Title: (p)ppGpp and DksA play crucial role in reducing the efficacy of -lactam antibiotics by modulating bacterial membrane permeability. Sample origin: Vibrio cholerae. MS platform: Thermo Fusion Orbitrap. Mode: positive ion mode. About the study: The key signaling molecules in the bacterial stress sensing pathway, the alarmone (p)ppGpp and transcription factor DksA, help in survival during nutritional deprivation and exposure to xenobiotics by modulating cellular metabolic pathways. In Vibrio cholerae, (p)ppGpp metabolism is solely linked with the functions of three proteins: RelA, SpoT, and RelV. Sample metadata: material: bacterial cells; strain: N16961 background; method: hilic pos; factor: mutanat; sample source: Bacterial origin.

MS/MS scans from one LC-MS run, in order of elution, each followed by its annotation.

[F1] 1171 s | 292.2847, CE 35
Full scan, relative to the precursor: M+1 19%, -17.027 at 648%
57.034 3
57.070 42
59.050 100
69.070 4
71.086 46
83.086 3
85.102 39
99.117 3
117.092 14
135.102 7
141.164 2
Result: Likely formula C16H34O3 ([M+NH4]+, ion C16H38NO3+). (p = 0.95).
Annotated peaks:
  57.070 C4H9+
  59.050 C3H7O+
  71.086 C5H11+
  85.102 C6H13+
  117.092 C6H13O2+
  135.102 C6H15O3+

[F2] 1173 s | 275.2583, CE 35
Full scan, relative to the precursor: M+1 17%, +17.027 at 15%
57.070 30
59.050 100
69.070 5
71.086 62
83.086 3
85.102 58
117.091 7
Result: Likely formula C16H34O3 ([M+H]+, ion C16H35O3+). (p = 0.99).
Annotated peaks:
  57.070 C4H9+
  59.050 C3H7O+
  69.070 C5H9+
  71.086 C5H11+
  85.102 C6H13+
  117.091 C6H13O2+
Chance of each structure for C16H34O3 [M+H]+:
  1-(1-decoxypropan-2-yloxy)propan-2-ol, CCCCCCCCCCOCC(C)OCC(C)O (0.11)
  CC(C)CCCC(C)CCOCC(C)OCC(C)O (in silico) (0.08)
  something else (0.81)

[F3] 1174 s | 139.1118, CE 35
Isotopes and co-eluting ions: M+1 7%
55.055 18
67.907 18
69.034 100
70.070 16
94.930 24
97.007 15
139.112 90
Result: The ion is C9H15O+. (p = 0.99).
Annotated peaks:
  55.055 C4H7+ (C5H8O lost)
  69.034 C4H5O+ (C5H10 lost)
  139.112 C9H15O+ (precursor)
Chance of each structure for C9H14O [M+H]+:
  Isophorone, CC1=CC(=O)CC(C)(C)C1 (0.16)
  something else (0.84)

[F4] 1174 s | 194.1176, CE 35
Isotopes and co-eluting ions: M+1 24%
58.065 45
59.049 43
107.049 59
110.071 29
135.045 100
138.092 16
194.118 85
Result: The ion is C11H16NO2+. (p = 1.00).
Annotated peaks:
  58.065 C3H8N+
  59.049 C3H7O+
  107.049 C7H7O+ (C4H9NO lost)
  135.045 C8H7O2+ (C3H9N lost)
  138.092 C8H12NO+ (C3H4O lost)
  194.118 C11H16NO2+ (precursor)
Chance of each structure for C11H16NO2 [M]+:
  (4-carboxyphenyl)methyl-trimethylazanium, C[N+](C)(C)Cc1ccc(C(=O)O)cc1 (0.33)
  something else (0.67)

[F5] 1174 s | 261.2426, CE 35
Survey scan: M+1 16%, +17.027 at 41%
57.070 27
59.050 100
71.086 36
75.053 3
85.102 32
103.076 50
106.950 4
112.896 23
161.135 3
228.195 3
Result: Likely formula C15H32O3 ([M+H]+, ion C15H33O3+). (p = 0.97).
Annotated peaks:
  57.070 C4H9+
  59.050 C3H7O+
  71.086 C5H11+
  85.102 C6H13+
  103.076 C5H11O2+
Chance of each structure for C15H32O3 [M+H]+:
  1-[2-(2-methoxyethoxy)ethoxy]decane, CCCCCCCCCCOCCOCCOC (0.45)
  something else (0.55)
